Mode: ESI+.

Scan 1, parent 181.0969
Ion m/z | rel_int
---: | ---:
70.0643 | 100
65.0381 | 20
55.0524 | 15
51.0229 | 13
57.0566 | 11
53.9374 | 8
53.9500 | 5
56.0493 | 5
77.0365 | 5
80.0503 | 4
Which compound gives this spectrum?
Ion formula C9H13N2O2+; adduct and structure open. Estimated probability 1.00. Observed at 35 s.
Assigned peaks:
- 70.0643 C4H8N+
- 65.0381 C5H5+
- 56.0493 C3H6N+
- 55.0524 C4H7+
- 51.0229 C4H3+

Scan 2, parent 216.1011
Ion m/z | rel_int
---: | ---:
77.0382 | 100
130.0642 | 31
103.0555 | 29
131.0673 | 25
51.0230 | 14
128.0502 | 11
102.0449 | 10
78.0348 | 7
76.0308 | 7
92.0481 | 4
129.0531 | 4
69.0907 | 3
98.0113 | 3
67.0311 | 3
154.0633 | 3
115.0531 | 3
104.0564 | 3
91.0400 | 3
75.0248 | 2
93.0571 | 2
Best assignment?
Best ion formula, uncertain: C13H14NO2+. Estimated probability 0.74. Observed at 45 s.
Assigned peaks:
- 130.0642 C9H8N+
- 128.0502 C9H6N+
- 103.0555 C8H7+
- 92.0481 C6H6N+
- 78.0348 C5H4N+
- 77.0382 C6H5+
- 51.0230 C4H3+

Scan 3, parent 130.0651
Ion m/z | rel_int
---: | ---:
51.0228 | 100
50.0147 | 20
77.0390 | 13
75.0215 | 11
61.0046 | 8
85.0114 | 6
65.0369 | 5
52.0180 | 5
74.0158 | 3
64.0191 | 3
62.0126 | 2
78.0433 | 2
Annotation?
C9H7N, [M+H]+: Quinoline or an isomer (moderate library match). c1ccc2ncccc2c1. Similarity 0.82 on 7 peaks. Observed at 49 s.
Assigned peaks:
- 77.0390 C6H5+
- 51.0228 C4H3+

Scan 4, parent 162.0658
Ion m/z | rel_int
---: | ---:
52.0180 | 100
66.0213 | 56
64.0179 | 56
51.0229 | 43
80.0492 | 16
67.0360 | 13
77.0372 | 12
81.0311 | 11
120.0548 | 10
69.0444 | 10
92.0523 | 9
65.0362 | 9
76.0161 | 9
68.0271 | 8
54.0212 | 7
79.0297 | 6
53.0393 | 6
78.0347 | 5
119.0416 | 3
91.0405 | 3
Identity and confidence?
Ion formula C8H8N3O+; adduct and structure open. Estimated probability 0.91. Observed at 49 s.
Assigned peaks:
- 120.0548 C6H6N3+
- 80.0492 C5H6N+
- 79.0297 C4H3N2+
- 78.0347 C5H4N+
- 77.0372 C6H5+
- 69.0444 C3H5N2+
- 64.0179 C4H2N+
- 53.0393 C4H5+
- 52.0180 C3H2N+
- 51.0229 C4H3+

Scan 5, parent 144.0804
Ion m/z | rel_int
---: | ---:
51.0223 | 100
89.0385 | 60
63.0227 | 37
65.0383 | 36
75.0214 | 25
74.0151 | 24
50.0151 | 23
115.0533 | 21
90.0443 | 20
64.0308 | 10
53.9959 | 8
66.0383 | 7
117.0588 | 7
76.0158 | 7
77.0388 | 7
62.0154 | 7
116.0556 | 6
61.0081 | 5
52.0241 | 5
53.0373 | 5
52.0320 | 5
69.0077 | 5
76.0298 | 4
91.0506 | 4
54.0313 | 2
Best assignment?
Ion formula C10H10N+; adduct and structure open. Estimated probability 1.00. Observed at 52 s.
Assigned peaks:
- 115.0533 C9H7+
- 89.0385 C7H5+
- 77.0388 C6H5+
- 65.0383 C5H5+
- 63.0227 C5H3+
- 53.0373 C4H5+
- 51.0223 C4H3+

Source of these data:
Organism: Antarctic bacteria
MS platform: Agilent QTOF
Preparation in this study: In situ ethyl acetate extraction of 7-day cultures at 15 °C, dried, resuspended in methanol; 1 µL on Zorbax C8 RRHD column, water/acetonitrile gradient, Agilent QTOF MS/MS at 20 eV.
Data set: Genomic and metabolomic analysis of Antarctic bacteria revealed culture and elicitation conditions for the production of antimicrobial compounds
